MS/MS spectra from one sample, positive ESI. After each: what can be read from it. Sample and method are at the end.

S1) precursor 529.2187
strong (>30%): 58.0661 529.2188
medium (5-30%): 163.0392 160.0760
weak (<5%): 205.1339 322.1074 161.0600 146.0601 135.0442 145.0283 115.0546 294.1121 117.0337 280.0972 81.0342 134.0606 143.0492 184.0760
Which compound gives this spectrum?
No annotation. Energy setting: 27.5.

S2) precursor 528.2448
strong (>30%): 262.1806 [C16H24NO2+] 280.1911 [C16H26NO3+] 81.0707 [C6H9+] 145.1014 [C11H13+] 105.0705 [C8H9+]
medium (5-30%): 72.0817 [C4H10N+] 79.0550 [C6H7+] 244.1701 [C16H22NO+] 91.0549 [C7H7+] 117.0703 [C9H9+] 93.0706 [C7H9+] 191.1066 [C12H15O2+] 83.0499 [C5H7O+] 131.0858 [C10H11+] 67.0551 [C5H7+] 119.0860 [C9H11+] 95.0498 [C6H7O+] 173.0969 [C12H13O+]
What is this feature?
The ion is C25H38NO11+. Energy setting: 27.5.

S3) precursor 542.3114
strong (>30%): 153.1276 [C10H17O+] 135.1171 [C10H15+] 81.0707 [C6H9+] 189.0913 [C12H13O2+] 107.0861 [C8H11+] 93.0705 [C7H9+] 137.0600 [C8H9O2+]
medium (5-30%): 175.0757 [C11H11O2+] 71.0500 [C4H7O+] 151.0757 [C9H11O2+] 104.1076 201.0913 [C13H13O2+] 69.0707 [C5H9+] 79.0550 [C6H7+] 174.0679 [C11H10O2+•] 187.0755 [C12H11O2+] 95.0861 [C7H11+] 91.0549 [C7H7+]
What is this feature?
C31H44NO7+; most likely C31H40O7 as [M+NH4]+. No structure assigned. Likely class: Furanoid lignans. Energy setting: 27.5.

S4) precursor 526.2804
strong (>30%): 153.1276 [C10H17O+] 135.1171 [C10H15+] 81.0706 [C6H9+] 93.0705 [C7H9+] 107.0860 [C8H11+] 173.0598 [C11H9O2+] 135.0442 [C8H7O2+]
medium (5-30%): 71.0499 [C4H7O+] 137.0598 [C8H9O2+] 175.0754 [C11H11O2+] 79.0550 [C6H7+] 185.0598 [C12H9O2+] 69.0708 [C5H9+] 143.0495 [C10H7O+] 203.0704 [C12H11O3+] 187.0758 [C12H11O2+] 91.0547 [C7H7+] 95.0863 [C7H11+]
What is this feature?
C30H40NO7+; most likely C30H36O7 as [M+NH4]+. No structure assigned. Energy setting: 27.5.
Chance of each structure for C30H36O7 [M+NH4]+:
COc1cc(C2OCC3C(c4ccc5c(c4)OCO5)OCC23)ccc1OCC=C(C)CCC1OC1(C)C (in silico) 0.11
C=C(C)C(O)CCC(C)=CCOc1ccc(C2OCC3C(c4ccc5c(c4)OCO5)OCC23)cc1OC (in silico) 0.03
none of these 0.86

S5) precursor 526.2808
strong (>30%): 135.0443 [C8H7O2+] 135.1170 [C10H15+] 153.1277 [C10H17O+] 93.0705 [C7H9+] 173.0601 [C11H9O2+] 107.0861 [C8H11+] 137.0600 [C8H9O2+] 81.0706 [C6H9+] 175.0757 [C11H11O2+]
medium (5-30%): 185.0600 [C12H9O2+] 203.0703 [C12H11O3+] 71.0500 [C4H7O+] 233.0812 [C13H13O4+] 187.0752 [C12H11O2+] 79.0550 [C6H7+] 143.0493 [C10H7O+] 69.0708 [C5H9+] 91.0549 [C7H7+]
Which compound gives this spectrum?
C30H40NO7+; most likely C30H36O7 as [M+NH4]+. No structure assigned. Energy setting: 27.5.
Chance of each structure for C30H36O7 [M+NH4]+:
COc1cc(C2OCC3C(c4ccc5c(c4)OCO5)OCC23)ccc1OCC=C(C)CCC1OC1(C)C (in silico) 0.11
C=C(C)C(O)CCC(C)=CCOc1ccc(C2OCC3C(c4ccc5c(c4)OCO5)OCC23)cc1OC (in silico) 0.03
none of these 0.86

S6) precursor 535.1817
strong (>30%): 137.0599 [C8H9O2+] 373.1284 [C20H21O7+] 131.0494 [C9H7O+]
medium (5-30%): 167.0342 [C8H7O4+] 103.0548 [C8H7+] 163.0756 [C10H11O2+] 151.0755 [C9H11O2+] 149.0236 [C8H5O3+] 343.1171 151.0391 [C8H7O3+] 159.0442 [C10H7O2+] 175.1484 [C13H19+]
weak (<5%): 153.0549 [C8H9O3+] 122.0366 85.0291 [C4H5O2+] 70.0660 161.0598 116.0709
What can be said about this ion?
The ion is C26H31O12+. Energy setting: 27.5.

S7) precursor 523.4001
strong (>30%): 313.2739 [C19H37O3+] 267.1594 [C15H23O4+] 81.0343 [C5H5O+] 505.3897 [C31H53O5+] 193.1225 [C12H17O2+] 57.0708 [C4H9+]
medium (5-30%): 71.0864 [C5H11+] 67.0551 [C5H7+] 81.0707 [C6H9+] 83.0863 [C6H11+] 95.0862 [C7H11+] 95.0497 [C6H7O+] 57.0345 [C3H5O+] 91.0549 [C7H7+] 85.1019 [C6H13+] 109.1017 [C8H13+] 119.0861 [C9H11+] 69.0707 [C5H9+]
Which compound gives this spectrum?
C31H55O6+; most likely C31H54O6 as [M+H]+. No structure assigned. Energy setting: 27.5.

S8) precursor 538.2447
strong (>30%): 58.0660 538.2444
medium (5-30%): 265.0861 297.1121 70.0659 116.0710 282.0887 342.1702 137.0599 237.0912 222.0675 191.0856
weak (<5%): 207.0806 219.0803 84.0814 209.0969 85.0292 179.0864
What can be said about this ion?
No confident match or formula. Energy setting: 27.5.

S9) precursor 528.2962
strong (>30%): 137.0599 [C8H9O2+] 175.0757 [C11H11O2+] 187.0757 [C12H11O2+]
medium (5-30%): 205.0862 [C12H13O3+] 235.0966 [C13H15O4+] 160.0522 [C10H8O2+•] 341.1379 323.1294 [C20H19O4+] 189.0914 [C12H13O2+] 143.0494 [C10H7O+] 217.0861 [C13H13O3+] 291.1026 129.0702 [C10H9+] 69.0706 [C5H9+] 157.0650 [C11H9O+] 81.0340 [C5H5O+] 67.0552 [C5H7+] 81.0705 [C6H9+]
Identity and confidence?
C30H42NO7+; most likely C30H38O7 as [M+NH4]+. No structure assigned. Energy setting: 27.5.

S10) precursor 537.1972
strong (>30%): 151.0393 [C8H7O3+] 137.0600 [C8H9O2+] 81.0343 [C5H5O+] 205.0862 [C12H13O3+]
medium (5-30%): 357.1335 [C20H21O6+] 233.0811 [C13H13O4+] 157.0649 [C11H9O+] 203.0705 [C12H11O3+] 85.0291 [C4H5O2+] 129.0703 [C10H9+] 339.1224 [C20H19O5+] 189.0914 [C12H13O2+] 327.1227 [C19H19O5+] 286.0844 321.1128 375.1431
weak (<5%): 143.0493 [C10H7O+] 97.0290 [C5H5O2+]
Annotation?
The ion is C26H33O12+. Energy setting: 27.5.

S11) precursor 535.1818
strong (>30%): 151.0392 [C8H7O3+] 135.0443 [C8H7O2+] 355.1178 [C20H19O6+]
medium (5-30%): 137.0599 [C8H9O2+] 373.1283 [C20H21O7+] 203.0704 [C12H11O3+] 337.1074 [C20H17O5+] 157.0650 [C11H9O+] 325.1071 [C19H17O5+] 129.0702 [C10H9+] 187.0756 [C12H11O2+] 85.0291 [C4H5O2+] 149.0236 [C8H5O3+] 201.0547 [C12H9O3+] 81.0343 [C5H5O+] 231.0653 [C13H11O4+] 233.0806 [C13H13O4+] 343.1180 [C19H19O6+]
What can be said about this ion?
The ion is C26H31O12+. Likely class: Lignan glycosides. Energy setting: 27.5.

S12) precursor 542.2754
strong (>30%): 135.0442 [C8H7O2+] 173.0600 [C11H9O2+] 137.0599 [C8H9O2+] 175.0757 [C11H11O2+] 185.0600 [C12H9O2+] 81.0706 [C6H9+] 107.0860 [C8H11+] 123.1171 [C9H15+]
medium (5-30%): 203.0703 [C12H11O3+] 97.0654 [C6H9O+] 187.0755 [C12H11O2+] 151.1120 [C10H15O+] 233.0810 [C13H13O4+] 69.0708 [C5H9+] 143.0491 [C10H7O+] 109.1016 [C8H13+] 71.0499 [C4H7O+] 133.1014 [C10H13+]
Best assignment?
C30H40NO8+; most likely C30H36O8 as [M+NH4]+. No structure assigned. Likely class: Furanoid lignans. Energy setting: 27.5.

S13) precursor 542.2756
strong (>30%): 135.0442 [C8H7O2+] 173.0599 [C11H9O2+] 81.0706 [C6H9+] 137.0598 [C8H9O2+] 203.0703 [C12H11O3+] 185.0598 [C12H9O2+] 93.0705 [C7H9+] 233.0810 [C13H13O4+]
medium (5-30%): 175.0758 [C11H11O2+] 187.0759 [C12H11O2+] 143.0493 [C10H7O+] 123.1173 [C9H15+] 91.0548 [C7H7+] 105.0704 [C8H9+] 67.0551 [C5H7+] 151.1117 [C10H15O+] 133.1014 [C10H13+] 215.0702 [C13H11O3+]
Identity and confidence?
C30H40NO8+; most likely C30H36O8 as [M+NH4]+. No structure assigned. Likely class: Furanoid lignans. Energy setting: 27.5.

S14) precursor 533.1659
strong (>30%): 287.0551 [C15H11O6+]
weak (<5%): 153.0184 [C7H5O4+] 135.0444 533.1665 [precursor]
Annotation?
The ion is C26H29O12+. Energy setting: 27.5.
Chance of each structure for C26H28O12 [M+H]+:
Luteolin 7-[6''-(2-methylbutyryl)glucoside], CCC(C)C(=O)OCC1OC(Oc2cc(O)c3c(=O)cc(-c4ccc(O)c(O)c4)oc3c2)C(O)C(O)C1O 0.13
CCCCC(=O)Oc1oc2cc(OC3OC(CO)C(O)C(O)C3O)cc(O)c2c(=O)c1-c1ccc(O)cc1 0.03
none of these 0.84

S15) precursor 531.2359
strong (>30%): 531.2360 [precursor] 299.1621 [C17H24NaO3+]
medium (5-30%): 379.1154 [C20H20NaO6+] 378.1077 [C20H19NaO6+•]
weak (<5%): 363.0841 [C19H16NaO6+] 175.1101 [C10H16NaO+] 377.0989 419.1335 420.1459 264.0952 342.2184 428.1956 160.8578 330.3595
What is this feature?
C30H36NaO7+; most likely C30H36O7 as [M+Na]+. No structure assigned. Energy setting: 27.5.

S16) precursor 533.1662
strong (>30%): 135.0443 [C8H7O2+] 371.1130 [C20H19O7+]
medium (5-30%): 167.0342 [C8H7O4+] 341.1027 [C19H17O6+]
weak (<5%): 153.0548 [C8H9O3+] 149.0235 [C8H5O3+] 159.0444 221.0809 79.0551
What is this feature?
The ion is C26H29O12+. Energy setting: 27.5.
Chance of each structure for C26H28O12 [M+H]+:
Sesaminol glucoside, OCC1OC(Oc2cc3c(cc2C2OCC4C(c5ccc6c(c5)OCO6)OCC24)OCO3)C(O)C(O)C1O 0.07
O=C1OCC(Cc2ccc3c(c2)OCO3)C1Cc1cc2c(cc1OC1OC(CO)C(O)C(O)C1O)OCO2 0.04
none of these 0.89

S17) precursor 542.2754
strong (>30%): 135.0442 [C8H7O2+] 151.1119 [C10H15O+] 109.1018 [C8H13+] 81.0705 [C6H9+] 107.0858 [C8H11+] 173.0603 [C11H9O2+] 123.1171 [C9H15+] 153.1273 [C10H17O+] 67.0551 [C5H7+] 135.1171 [C10H15+]
medium (5-30%): 169.1227 [C10H17O2+] 85.0654 [C5H9O+] 95.0860 [C7H11+] 203.0703 [C12H11O3+] 57.0707 [C4H9+] 137.0596 [C8H9O2+] 93.0704 [C7H9+] 157.0651 [C11H9O+]
What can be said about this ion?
C30H40NO8+; most likely C30H36O8 as [M+NH4]+. No structure assigned. Likely class: Furanoid lignans. Energy setting: 27.5.

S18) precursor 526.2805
strong (>30%): 135.1170 [C10H15+] 135.0443 [C8H7O2+] 93.0705 [C7H9+] 173.0598 [C11H9O2+] 107.0860 [C8H11+] 137.0599 [C8H9O2+] 185.0594 [C12H9O2+] 175.0751 [C11H11O2+]
medium (5-30%): 233.0817 [C13H13O4+] 203.0699 [C12H11O3+] 143.0491 [C10H7O+] 145.0648 [C10H9O+] 187.0757 [C12H11O2+] 129.0700 [C10H9+] 91.0548 [C7H7+] 85.0654 [C5H9O+] 115.0546 [C9H7+] 105.0703 [C8H9+]
Which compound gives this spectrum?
C30H40NO7+; most likely C30H36O7 as [M+NH4]+. No structure assigned. Likely class: Furanoid lignans. Energy setting: 27.5.
Chance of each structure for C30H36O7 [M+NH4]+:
COc1cc(C2OCC3C(c4ccc5c(c4)OCO5)OCC23)ccc1OCC=C(C)CCC1OC1(C)C (in silico) 0.11
C=C(C)C(O)CCC(C)=CCOc1ccc(C2OCC3C(c4ccc5c(c4)OCO5)OCC23)cc1OC (in silico) 0.03
none of these 0.86

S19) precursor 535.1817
strong (>30%): 149.0236 [C8H5O3+] 137.0600 [C8H9O2+] 355.1179 [C20H19O6+]
medium (5-30%): 201.0549 [C12H9O3+] 135.0444 [C8H7O2+] 151.0392 [C8H7O3+] 337.1074 [C20H17O5+] 203.0705 [C12H11O3+] 373.1285 [C20H21O7+] 129.0703 [C10H9+] 81.0343 [C5H5O+] 325.1075 [C19H17O5+] 157.0650 [C11H9O+] 85.0292 [C4H5O2+] 231.0649 [C13H11O4+] 189.0913 [C12H13O2+] 189.0554 [C11H9O3+] 219.0640
Which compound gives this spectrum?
C26H31O12+; most likely C26H30O12 as [M+H]+. No structure assigned. Energy setting: 27.5.
Chance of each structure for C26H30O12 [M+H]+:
COc1cc(C2OCC3(OC4OC(CO)C(O)C(O)C4O)C(c4ccc5c(c4)OCO5)OCC23)ccc1O (in silico) 0.05
COc1cc(C2OCC3C(c4cc(O)c5c(c4)OCO5)OCC23)ccc1OC1OC(CO)C(O)C(O)C1O 0.04
COc1cc(C2OCC3C2COC3(O)c2ccc3c(c2)OCO3)ccc1OC1OC(CO)C(O)C(O)C1O (in silico) 0.04
none of these 0.87

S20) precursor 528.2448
strong (>30%): 262.1805 [C16H24NO2+] 280.1910 [C16H26NO3+] 105.0704 [C8H9+] 95.0498 [C6H7O+]
medium (5-30%): 149.0964 [C10H13O+] 131.0858 [C10H11+] 91.0549 [C7H7+] 145.1014 [C11H13+] 181.0498 [C9H9O4+] 81.0706 [C6H9+] 133.0650 [C9H9O+] 121.1015 [C9H13+] 93.0705 [C7H9+] 72.0816 [C4H10N+] 79.0550 [C6H7+]
weak (<5%): 117.0703 [C9H9+] 119.0859 81.0342
Identity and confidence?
The ion is C25H38NO11+. Energy setting: 27.5.

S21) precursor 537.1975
strong (>30%): 151.0392 [C8H7O3+] 137.0599 [C8H9O2+] 357.1336 [C20H21O6+] 203.0706 [C12H11O3+]
medium (5-30%): 189.0914 [C12H13O2+] 233.0810 [C13H13O4+] 375.1445 [C20H23O7+] 339.1230 [C20H19O5+] 157.0651 [C11H9O+] 81.0343 [C5H5O+] 85.0291 [C4H5O2+] 327.1232 [C19H19O5+] 205.0861 [C12H13O3+] 129.0702 [C10H9+] 191.0706 [C11H11O3+] 221.0811 [C12H13O4+] 175.0758 [C11H11O2+] 321.1124
Annotation?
The ion is C26H33O12+. Energy setting: 27.5.

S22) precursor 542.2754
strong (>30%): 135.0443 [C8H7O2+] 173.0600 [C11H9O2+] 81.0707 [C6H9+] 137.0600 [C8H9O2+] 233.0808 [C13H13O4+] 175.0758 [C11H11O2+] 185.0600 [C12H9O2+] 203.0705 [C12H11O3+]
medium (5-30%): 93.0705 [C7H9+] 187.0753 [C12H11O2+] 151.1120 [C10H15O+] 123.1171 [C9H15+] 143.0488 [C10H7O+] 105.0705 [C8H9+] 91.0550 [C7H7+] 215.0704 [C13H11O3+] 129.0703 [C10H9+] 67.0551 [C5H7+]
What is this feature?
C30H40NO8+; most likely C30H36O8 as [M+NH4]+. No structure assigned. Energy setting: 27.5.

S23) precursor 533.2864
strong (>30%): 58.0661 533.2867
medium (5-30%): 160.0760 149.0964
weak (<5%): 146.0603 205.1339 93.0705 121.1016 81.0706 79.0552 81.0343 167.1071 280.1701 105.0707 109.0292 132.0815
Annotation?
No annotation. Energy setting: 27.5.

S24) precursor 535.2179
strong (>30%): 107.0496 [C7H7O+]
medium (5-30%): 397.1651 [C23H25O6+] 421.1674 367.1548 [C22H23O5+] 481.1848 473.1811 [C25H29O9+] 355.1160 273.1122 [C16H17O4+] 499.1977 [C27H31O9+] 261.1126 [C15H17O4+] 249.0760 [C13H13O5+]
weak (<5%): 463.1750 [C27H27O7+] 433.1646 [C26H25O6+] 231.0657 [C13H11O4+] 355.1550 [C21H23O5+] 341.1379 235.0969 [C13H15O4+] 315.1213
Identity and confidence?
C27H35O11+; most likely C27H34O11 as [M+H]+. No structure assigned. Energy setting: 27.5.

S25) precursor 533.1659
strong (>30%): 135.0442 [C8H7O2+] 371.1127 [C20H19O7+]
medium (5-30%): 167.0342 [C8H7O4+] 137.0599 [C8H9O2+] 153.0548 [C8H9O3+] 341.1023 [C19H17O6+]
weak (<5%): 149.0235 [C8H5O3+] 159.0443 221.0810 79.0549 151.0394 165.0545 151.0757 111.0446 191.0708 341.1393
Which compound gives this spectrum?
The ion is C26H29O12+. Energy setting: 27.5.
Chance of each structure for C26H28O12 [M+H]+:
Sesaminol glucoside, OCC1OC(Oc2cc3c(cc2C2OCC4C(c5ccc6c(c5)OCO6)OCC24)OCO3)C(O)C(O)C1O 0.07
O=C1OCC(Cc2ccc3c(c2)OCO3)C1Cc1cc2c(cc1OC1OC(CO)C(O)C(O)C1O)OCO2 0.04
none of these 0.89

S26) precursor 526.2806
strong (>30%): 173.0600 [C11H9O2+] 135.0443 [C8H7O2+] 137.0598 [C8H9O2+] 107.0861 [C8H11+] 175.0757 [C11H11O2+] 185.0596 [C12H9O2+] 93.0706 [C7H9+]
medium (5-30%): 187.0758 [C12H11O2+] 135.1171 [C10H15+] 233.0812 [C13H13O4+] 203.0697 143.0500 [C10H7O+] 115.0546 [C9H7+] 145.0648 [C10H9O+] 91.0548 [C7H7+] 79.0551 [C6H7+] 339.1229 [C20H19O5+] 157.0654 [C11H9O+]
Which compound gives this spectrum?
C30H40NO7+; most likely C30H36O7 as [M+NH4]+. No structure assigned. Likely class: Furanoid lignans. Energy setting: 27.5.
Chance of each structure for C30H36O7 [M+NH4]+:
COc1cc(C2OCC3C(c4ccc5c(c4)OCO5)OCC23)ccc1OCC=C(C)CCC1OC1(C)C (in silico) 0.11
C=C(C)C(O)CCC(C)=CCOc1ccc(C2OCC3C(c4ccc5c(c4)OCO5)OCC23)cc1OC (in silico) 0.03
none of these 0.86

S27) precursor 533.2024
strong (>30%): 167.0706 [C9H11O3+]
medium (5-30%): 341.1387 [C20H21O5+] 187.0756 [C12H11O2+] 175.0757 [C11H11O2+] 107.0498 [C7H7O+] 353.1391 [C21H21O5+] 133.1015 [C10H13+] 309.1123 [C19H17O4+] 105.0703 [C8H9+] 161.0600 [C10H9O2+] 191.0705 [C11H11O3+] 321.1121 [C20H17O4+] 199.0754 [C13H11O2+] 129.0702 [C10H9+] 281.1176 [C18H17O3+] 79.0550 [C6H7+] 123.0445 [C7H7O2+] 159.0806 [C11H11O+]
Which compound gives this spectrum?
The ion is C27H33O11+. Energy setting: 27.5.

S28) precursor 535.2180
strong (>30%): 107.0497 [C7H7O+]
medium (5-30%): 151.0756 [C9H11O2+] 397.1659 [C23H25O6+] 367.1544 [C22H23O5+] 421.1660 [C25H25O6+] 473.1829 [C25H29O9+] 481.1869 [C27H29O8+] 219.0654 [C12H11O4+] 499.1973 [C27H31O9+] 249.0752 273.1122 [C16H17O4+]
weak (<5%): 463.1756 [C27H27O7+] 355.1158 433.1655 [C26H25O6+] 445.1643 [C27H25O6+] 355.1557 [C21H23O5+] 261.1124 [C15H17O4+] 205.0500 [C11H9O4+]
Annotation?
C27H35O11+; most likely C27H34O11 as [M+H]+. No structure assigned. Energy setting: 27.5.

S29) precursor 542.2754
strong (>30%): 173.0600 [C11H9O2+] 135.0442 [C8H7O2+] 137.0599 [C8H9O2+] 175.0756 [C11H11O2+] 97.0654 [C6H9O+] 233.0810 [C13H13O4+] 185.0600 [C12H9O2+] 203.0701 [C12H11O3+] 69.0707 [C5H9+] 143.0492 [C10H7O+]
medium (5-30%): 187.0755 [C12H11O2+] 71.0500 [C4H7O+] 145.0650 [C10H9O+] 339.1226 [C20H19O5+] 129.0703 [C10H9+] 151.1123 [C10H15O+] 115.0546 [C9H7+] 157.0652 [C11H9O+]
Which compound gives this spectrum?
C30H40NO8+; most likely C30H36O8 as [M+NH4]+. No structure assigned. Likely class: Furanoid lignans. Energy setting: 27.5.

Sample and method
Source given for the study: Zanthoxylum armatum
MS platform: Q Exactive
Title: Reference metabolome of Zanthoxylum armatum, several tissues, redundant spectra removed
